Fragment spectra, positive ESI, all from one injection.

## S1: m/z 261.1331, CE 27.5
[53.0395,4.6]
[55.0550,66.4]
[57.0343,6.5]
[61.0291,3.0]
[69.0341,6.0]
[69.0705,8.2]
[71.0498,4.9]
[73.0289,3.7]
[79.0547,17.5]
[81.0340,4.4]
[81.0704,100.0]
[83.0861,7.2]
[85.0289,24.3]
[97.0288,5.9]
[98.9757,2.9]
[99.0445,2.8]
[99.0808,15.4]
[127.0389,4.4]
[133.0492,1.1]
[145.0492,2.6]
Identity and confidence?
The ion is C12H21O6+.
Peak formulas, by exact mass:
53.0395 C4H5+
55.0550 C4H7+
57.0343 C3H5O+
69.0341 C4H5O+
69.0705 C5H9+
71.0498 C4H7O+
79.0547 C6H7+
81.0340 C5H5O+
81.0704 C6H9+
83.0861 C6H11+
85.0289 C4H5O2+
97.0288 C5H5O2+
99.0808 C6H11O+
127.0389 C6H7O3+

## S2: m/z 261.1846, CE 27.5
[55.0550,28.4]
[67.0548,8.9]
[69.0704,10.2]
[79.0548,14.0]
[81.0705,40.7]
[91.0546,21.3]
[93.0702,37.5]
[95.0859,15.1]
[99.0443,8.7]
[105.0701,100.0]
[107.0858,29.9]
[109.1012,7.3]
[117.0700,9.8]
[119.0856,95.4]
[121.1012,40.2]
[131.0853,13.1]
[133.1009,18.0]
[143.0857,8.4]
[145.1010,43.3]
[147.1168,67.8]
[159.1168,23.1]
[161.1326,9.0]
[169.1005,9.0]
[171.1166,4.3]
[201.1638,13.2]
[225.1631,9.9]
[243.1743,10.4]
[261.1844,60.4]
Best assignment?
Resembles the [M+H]+ spectrum of Androsterone (CC12CCC3C(CCC4CC(O)CCC43C)C1CCC2=O, m/z 291.2319); the precursor differs by -C2H6. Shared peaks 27, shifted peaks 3. That gives C17H24O2 ([M+H]+). The scaffold is a hypothesis.
Peak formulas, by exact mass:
55.0550 C4H7+
67.0548 C5H7+
69.0704 C5H9+
79.0548 C6H7+
81.0705 C6H9+
91.0546 C7H7+
93.0702 C7H9+
95.0859 C7H11+
105.0701 C8H9+
107.0858 C8H11+
109.1012 C8H13+
117.0700 C9H9+
119.0856 C9H11+
121.1012 C9H13+
131.0853 C10H11+
133.1009 C10H13+
143.0857 C11H11+
145.1010 C11H13+
147.1168 C11H15+
159.1168 C12H15+
161.1326 C12H17+
171.1166 C13H15+ (C4H10O2 lost)
225.1631 C17H21+ (2 H2O lost)
261.1844 C17H25O2+ (precursor)

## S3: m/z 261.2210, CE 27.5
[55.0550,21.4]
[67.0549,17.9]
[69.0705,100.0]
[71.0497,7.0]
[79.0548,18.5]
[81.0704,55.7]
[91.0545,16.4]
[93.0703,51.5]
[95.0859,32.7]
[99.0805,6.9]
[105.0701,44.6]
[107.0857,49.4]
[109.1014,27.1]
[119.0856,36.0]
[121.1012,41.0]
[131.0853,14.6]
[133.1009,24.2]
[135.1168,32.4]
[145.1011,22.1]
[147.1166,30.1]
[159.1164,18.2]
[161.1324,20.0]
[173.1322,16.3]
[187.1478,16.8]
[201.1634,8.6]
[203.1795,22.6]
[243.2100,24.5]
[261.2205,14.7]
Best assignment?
The ion is C18H29O+.
Peak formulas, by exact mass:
55.0550 C4H7+
67.0549 C5H7+
69.0705 C5H9+
71.0497 C4H7O+
79.0548 C6H7+
81.0704 C6H9+
91.0545 C7H7+
93.0703 C7H9+
95.0859 C7H11+
99.0805 C6H11O+
105.0701 C8H9+
107.0857 C8H11+
109.1014 C8H13+
119.0856 C9H11+
121.1012 C9H13+
131.0853 C10H11+
133.1009 C10H13+
135.1168 C10H15+
145.1011 C11H13+
147.1166 C11H15+
159.1164 C12H15+
161.1324 C12H17+
173.1322 C13H17+ (C5H12O lost)
187.1478 C14H19+ (C4H10O lost)
201.1634 C15H21+ (C3H8O lost)
203.1795 C15H23+ (C3H6O lost)
243.2100 C18H27+ (H2O lost)
261.2205 C18H29O+ (precursor)

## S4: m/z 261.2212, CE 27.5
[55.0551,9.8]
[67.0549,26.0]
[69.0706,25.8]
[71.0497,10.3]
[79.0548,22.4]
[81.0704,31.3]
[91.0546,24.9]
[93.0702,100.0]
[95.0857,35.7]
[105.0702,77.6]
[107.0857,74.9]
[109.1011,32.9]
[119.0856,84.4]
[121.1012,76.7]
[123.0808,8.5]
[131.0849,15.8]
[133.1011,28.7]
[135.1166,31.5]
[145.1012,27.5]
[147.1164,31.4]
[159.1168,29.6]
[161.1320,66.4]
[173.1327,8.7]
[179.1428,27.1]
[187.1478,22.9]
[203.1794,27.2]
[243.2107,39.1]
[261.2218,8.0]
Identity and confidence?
The ion is C18H29O+.
Peak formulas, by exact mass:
55.0551 C4H7+
67.0549 C5H7+
69.0706 C5H9+
71.0497 C4H7O+
79.0548 C6H7+
81.0704 C6H9+
91.0546 C7H7+
93.0702 C7H9+
95.0857 C7H11+
105.0702 C8H9+
107.0857 C8H11+
109.1011 C8H13+
119.0856 C9H11+
121.1012 C9H13+
123.0808 C8H11O+
131.0849 C10H11+
133.1011 C10H13+
135.1166 C10H15+
145.1012 C11H13+
147.1164 C11H15+
159.1168 C12H15+
161.1320 C12H17+
173.1327 C13H17+ (C5H12O lost)
179.1428 C12H19O+ (C6H10 lost)
187.1478 C14H19+ (C4H10O lost)
203.1794 C15H23+ (C3H6O lost)
243.2107 C18H27+ (H2O lost)
261.2218 C18H29O+ (precursor)

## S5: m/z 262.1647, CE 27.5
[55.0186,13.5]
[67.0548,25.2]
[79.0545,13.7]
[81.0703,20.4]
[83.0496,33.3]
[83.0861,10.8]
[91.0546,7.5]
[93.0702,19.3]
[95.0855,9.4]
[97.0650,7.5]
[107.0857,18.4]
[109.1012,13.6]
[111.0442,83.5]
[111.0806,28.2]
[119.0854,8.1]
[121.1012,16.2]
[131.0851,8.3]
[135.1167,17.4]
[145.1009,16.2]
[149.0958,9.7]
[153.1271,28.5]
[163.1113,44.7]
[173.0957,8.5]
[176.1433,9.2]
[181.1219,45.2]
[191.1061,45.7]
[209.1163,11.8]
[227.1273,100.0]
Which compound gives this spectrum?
Likely formula C12H20O5 ([M+NH4]+, ion C12H24NO5+).
Candidates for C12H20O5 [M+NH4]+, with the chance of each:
4-Oxododecanedioic acid, O=C(O)CCCCCCCC(=O)CCC(=O)O: 30%
6-Oxododecanedioic acid, O=C(O)CCCCCC(=O)CCCCC(=O)O: 4%
other: 66%
Peak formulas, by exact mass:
55.0186 C3H3O+
67.0548 C5H7+
79.0545 C6H7+
81.0703 C6H9+
83.0496 C5H7O+
83.0861 C6H11+
91.0546 C7H7+
93.0702 C7H9+
95.0855 C7H11+
97.0650 C6H9O+
107.0857 C8H11+
109.1012 C8H13+
111.0442 C6H7O2+
111.0806 C7H11O+
119.0854 C9H11+
121.1012 C9H13+
131.0851 C10H11+
135.1167 C10H15+
145.1009 C11H13+
149.0958 C10H13O+
153.1271 C10H17O+
163.1113 C11H15O+ (CH9NO4 lost)
173.0957 C12H13O+ (H11NO4 lost)
181.1219 C11H17O2+ (CH7NO3 lost)
191.1061 C12H15O2+ (H9NO3 lost)
227.1273 C12H19O4+ (H2O + NH3 lost)

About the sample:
Study organism: Cercis glabra
MS platform: Q Exactive
Project: Reference metabolome of Cercis glabra, several tissues, redundant spectra removed
